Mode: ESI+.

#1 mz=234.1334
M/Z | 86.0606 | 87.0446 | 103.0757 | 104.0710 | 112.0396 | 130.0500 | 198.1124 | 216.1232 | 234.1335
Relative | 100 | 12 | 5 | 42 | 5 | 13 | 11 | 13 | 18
ion | C4H8NO+ | C4H7O2+ | C5H11O2+ | C4H10NO2+ | C5H6NO2+ | C5H8NO3+ | C10H16NO3+ (loss of 2 H2O) | C10H18NO4+ (loss of H2O) | C10H20NO5+ precursor
Best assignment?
[M+H]+ of Hopantenic acid (C10H19NO5); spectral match. CC(C)(CO)C(O)C(=O)NCCCC(=O)O. RT 4.9 min.

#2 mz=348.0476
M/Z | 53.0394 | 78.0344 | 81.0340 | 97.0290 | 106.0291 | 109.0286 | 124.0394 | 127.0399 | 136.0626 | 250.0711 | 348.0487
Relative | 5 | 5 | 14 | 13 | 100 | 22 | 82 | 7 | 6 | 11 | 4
ion | C4H5+ | C5H4N+ | C5H5O+ | C5H5O2+ | C6H4NO+ | C6H5O2+ | C6H6NO2+ | C6H7O3+ | - | C12H12NO5+ (loss of H3PO4) | C12H15NO9P+ precursor
Which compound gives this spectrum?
Composition C12H15NO9P+; not identified further. RT 5.3 min.

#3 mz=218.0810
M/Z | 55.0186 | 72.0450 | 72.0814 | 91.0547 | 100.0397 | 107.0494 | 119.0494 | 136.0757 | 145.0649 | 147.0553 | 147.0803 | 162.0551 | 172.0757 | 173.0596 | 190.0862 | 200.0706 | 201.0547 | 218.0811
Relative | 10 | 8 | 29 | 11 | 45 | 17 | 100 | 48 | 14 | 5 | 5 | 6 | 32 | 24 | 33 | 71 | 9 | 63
ion | C3H3O+ | C3H6NO+ | - | C7H7+ | C4H6NO2+ | C7H7O+ | C8H7O+ (loss of C4H5NO2) | C8H10NO+ (loss of C4H2O2) | C10H9O+ (loss of C2H3NO2) | - | C10H11O+ (loss of C2HNO2) | C9H8NO2+ (loss of C3H4O) | C11H10NO+ (loss of CH2O2) | C11H9O2+ (loss of CH3NO) | C11H12NO2+ (loss of CO) | C12H10NO2+ (loss of H2O) | C12H9O3+ (loss of NH3) | C12H12NO3+ precursor
Which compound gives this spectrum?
Composition C12H12NO3+; not identified further. RT 5.4 min.

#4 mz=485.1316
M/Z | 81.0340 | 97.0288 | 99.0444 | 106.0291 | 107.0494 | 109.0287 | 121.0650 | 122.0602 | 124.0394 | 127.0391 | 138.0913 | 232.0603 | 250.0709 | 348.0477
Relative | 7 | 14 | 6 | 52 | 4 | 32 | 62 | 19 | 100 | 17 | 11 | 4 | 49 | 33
ion | C5H5O+ | C5H5O2+ | C5H7O2+ | C6H4NO+ | C7H7O+ | C6H5O2+ | C8H9O+ | C7H8NO+ | C6H6NO2+ | C6H7O3+ | C8H12NO+ | - | - | -
What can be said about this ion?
C20H26N2O10P+; most likely C20H25N2O10P as [M+H]+. No structure assigned. RT 6.6 min.
Structure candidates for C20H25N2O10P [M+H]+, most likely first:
  NCCc1ccc(OC2OC(CO)C(O)C(OP(=O)(O)O)C2OC(=O)c2cccnc2)cc1 (0.23)
  NCCc1ccc(OC2OC(COC(=O)c3cccnc3)C(O)C(OP(=O)(O)O)C2O)cc1 (in silico) (0.09)
  something else (0.68)

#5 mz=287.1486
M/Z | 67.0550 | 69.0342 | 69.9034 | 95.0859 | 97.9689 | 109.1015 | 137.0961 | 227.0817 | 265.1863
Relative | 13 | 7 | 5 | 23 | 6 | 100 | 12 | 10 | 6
ion | C5H7+ | C4H5O+ | - | C7H11+ | - | C8H13+ | C9H13O+ | - | -
Best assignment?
Composition C14H23O6+; not identified further. RT 7.7 min.

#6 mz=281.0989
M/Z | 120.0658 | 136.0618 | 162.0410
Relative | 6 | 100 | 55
ion | C4H10NO3+ | - | C6H4N5O+
Annotation?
C10H13N6O4+; most likely C10H12N6O4 as [M+H]+. No structure assigned. RT 9.0 min.
Structure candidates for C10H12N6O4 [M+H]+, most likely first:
  3-hydroxy-2-(7H-purin-6-ylcarbamoylamino)butanoic acid, CC(O)C(NC(=O)Nc1ncnc2nc[nH]c12)C(=O)O (0.39)
  something else (0.61)

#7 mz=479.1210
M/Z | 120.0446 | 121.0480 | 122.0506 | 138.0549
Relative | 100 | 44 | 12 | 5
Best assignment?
No confident match or formula. RT 9.4 min.

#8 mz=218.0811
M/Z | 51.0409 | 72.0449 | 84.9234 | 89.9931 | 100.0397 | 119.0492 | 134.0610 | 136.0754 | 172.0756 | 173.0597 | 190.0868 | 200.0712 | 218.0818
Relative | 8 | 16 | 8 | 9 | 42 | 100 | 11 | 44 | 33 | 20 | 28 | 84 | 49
ion | - | C3H6NO+ | - | - | C4H6NO2+ | C8H7O+ (loss of C4H5NO2) | C8H8NO+ (loss of C4H4O2) | C8H10NO+ (loss of C4H2O2) | C11H10NO+ (loss of CH2O2) | C11H9O2+ (loss of CH3NO) | C11H12NO2+ (loss of CO) | C12H10NO2+ (loss of H2O) | C12H12NO3+ precursor
What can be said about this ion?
Composition C12H12NO3+; not identified further. RT 10.1 min.
Structure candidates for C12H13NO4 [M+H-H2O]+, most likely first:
  O=C1CCC(=O)N1CC(O)c1ccc(O)cc1 (in silico) (0.08)
  O=C(O)CCC(=O)NC=Cc1ccc(O)cc1 (in silico) (0.06)
  something else (0.86)

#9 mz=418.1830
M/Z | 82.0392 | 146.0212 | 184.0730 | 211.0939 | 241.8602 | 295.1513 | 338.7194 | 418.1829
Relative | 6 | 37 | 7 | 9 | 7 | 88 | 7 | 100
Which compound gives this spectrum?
No annotation. RT 11.2 min.

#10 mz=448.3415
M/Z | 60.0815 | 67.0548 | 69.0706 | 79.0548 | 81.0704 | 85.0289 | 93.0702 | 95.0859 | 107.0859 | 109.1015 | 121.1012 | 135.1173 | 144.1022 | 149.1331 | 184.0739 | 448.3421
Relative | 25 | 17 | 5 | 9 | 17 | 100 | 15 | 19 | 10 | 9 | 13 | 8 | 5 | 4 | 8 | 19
ion | C3H10N+ | C5H7+ | C5H9+ | C6H7+ | C6H9+ | C4H5O2+ | C7H9+ | C7H11+ | C8H11+ | C8H13+ | C9H13+ | C10H15+ | C7H14NO2+ | - | - | C27H46NO4+ precursor
What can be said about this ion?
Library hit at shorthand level: CAR 20:4 | C27H45NO4 | [M+H]+. RT 15.9 min.

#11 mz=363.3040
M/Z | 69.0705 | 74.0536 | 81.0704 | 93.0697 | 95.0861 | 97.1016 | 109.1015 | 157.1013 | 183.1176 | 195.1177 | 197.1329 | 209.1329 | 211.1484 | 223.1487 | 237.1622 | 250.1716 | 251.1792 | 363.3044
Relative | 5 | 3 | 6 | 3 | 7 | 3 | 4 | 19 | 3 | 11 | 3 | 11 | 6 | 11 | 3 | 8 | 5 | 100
ion | C5H9+ | - | C6H9+ | C7H9+ | C7H11+ | C7H13+ | C8H13+ | C12H13+ | C14H15+ | C15H15+ | C15H17+ | C16H17+ | C16H19+ | C17H19+ | - | - | - | C27H39+ precursor
What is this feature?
Composition C27H39+; not identified further. RT 18.8 min.

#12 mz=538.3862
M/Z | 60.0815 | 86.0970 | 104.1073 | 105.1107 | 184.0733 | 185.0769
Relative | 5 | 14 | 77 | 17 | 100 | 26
ion | C3H10N+ | C5H12N+ | C5H14NO+ | - | C5H15NO4P+ | -
What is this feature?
Level 3: LPC 19:0 | C27H56NO7P | [M+H]+. RT 18.8 min.

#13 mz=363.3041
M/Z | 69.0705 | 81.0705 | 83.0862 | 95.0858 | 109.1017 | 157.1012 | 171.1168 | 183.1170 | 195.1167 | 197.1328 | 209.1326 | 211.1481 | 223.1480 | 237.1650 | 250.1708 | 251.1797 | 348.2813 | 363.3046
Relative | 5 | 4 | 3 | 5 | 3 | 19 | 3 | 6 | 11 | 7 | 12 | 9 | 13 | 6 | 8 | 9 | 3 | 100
ion | C5H9+ | C6H9+ | C6H11+ | C7H11+ | C8H13+ | C12H13+ | C13H15+ | C14H15+ | C15H15+ | C15H17+ | C16H17+ | C16H19+ | - | C18H21+ | - | C19H23+ | C26H36+• | C27H39+ precursor
Which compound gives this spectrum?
Composition C27H39+; not identified further. RT 19.4 min.

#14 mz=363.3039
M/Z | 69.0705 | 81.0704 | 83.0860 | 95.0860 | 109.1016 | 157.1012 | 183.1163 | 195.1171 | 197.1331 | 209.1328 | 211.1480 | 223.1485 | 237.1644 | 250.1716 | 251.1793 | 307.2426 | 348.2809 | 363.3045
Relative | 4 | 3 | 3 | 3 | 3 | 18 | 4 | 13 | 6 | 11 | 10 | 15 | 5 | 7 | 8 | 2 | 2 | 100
ion | C5H9+ | C6H9+ | C6H11+ | C7H11+ | C8H13+ | C12H13+ | - | C15H15+ | C15H17+ | C16H17+ | C16H19+ | C17H19+ | C18H21+ | C19H22+• | - | C23H31+ (loss of C4H8) | - | C27H39+ precursor
Annotation?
Composition C27H39+; not identified further. RT 19.6 min.

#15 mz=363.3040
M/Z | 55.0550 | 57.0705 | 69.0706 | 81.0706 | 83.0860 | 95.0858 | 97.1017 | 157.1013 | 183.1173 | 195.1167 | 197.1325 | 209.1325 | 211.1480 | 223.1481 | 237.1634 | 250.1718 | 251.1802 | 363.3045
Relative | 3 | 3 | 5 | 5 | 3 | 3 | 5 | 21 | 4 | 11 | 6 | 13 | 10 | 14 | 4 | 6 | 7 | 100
ion | C4H7+ | C4H9+ | C5H9+ | C6H9+ | C6H11+ | C7H11+ | C7H13+ | C12H13+ | C14H15+ | C15H15+ | C15H17+ | C16H17+ | C16H19+ | C17H19+ | - | C19H22+• | C19H23+ | C27H39+ precursor
What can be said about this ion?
Composition C27H39+; not identified further. RT 19.8 min.

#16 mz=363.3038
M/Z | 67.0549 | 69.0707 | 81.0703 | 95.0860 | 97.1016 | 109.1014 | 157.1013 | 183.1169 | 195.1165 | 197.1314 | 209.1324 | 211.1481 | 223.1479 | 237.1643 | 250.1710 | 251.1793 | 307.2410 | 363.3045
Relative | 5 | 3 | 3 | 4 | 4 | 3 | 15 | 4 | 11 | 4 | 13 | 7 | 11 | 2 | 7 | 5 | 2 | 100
ion | C5H7+ | C5H9+ | C6H9+ | C7H11+ | C7H13+ | C8H13+ | C12H13+ | C14H15+ | - | - | C16H17+ | C16H19+ | - | C18H21+ | - | - | - | C27H39+ precursor
Best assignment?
Composition C27H39+; not identified further. RT 20.9 min.

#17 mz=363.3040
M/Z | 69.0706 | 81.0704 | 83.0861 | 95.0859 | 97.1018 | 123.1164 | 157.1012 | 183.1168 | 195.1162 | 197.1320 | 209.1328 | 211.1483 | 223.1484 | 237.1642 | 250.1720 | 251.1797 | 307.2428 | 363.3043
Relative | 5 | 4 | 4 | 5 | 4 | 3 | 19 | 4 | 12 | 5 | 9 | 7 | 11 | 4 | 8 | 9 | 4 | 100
ion | C5H9+ | C6H9+ | C6H11+ | C7H11+ | C7H13+ | C9H15+ | C12H13+ | C14H15+ | - | - | C16H17+ | C16H19+ | C17H19+ | C18H21+ | C19H22+• | C19H23+ | C23H31+ (loss of C4H8) | C27H39+ precursor
Identity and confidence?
Composition C27H39+; not identified further. RT 22.3 min.

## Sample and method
Organism or sample type: Caenorhabditis elegans
Mass spectrometer: Q Exactive HF
Method: MS2 acquisition: inc1
Genotype: wild type (N2)
Material: worm body (endo-metabolome)
Title: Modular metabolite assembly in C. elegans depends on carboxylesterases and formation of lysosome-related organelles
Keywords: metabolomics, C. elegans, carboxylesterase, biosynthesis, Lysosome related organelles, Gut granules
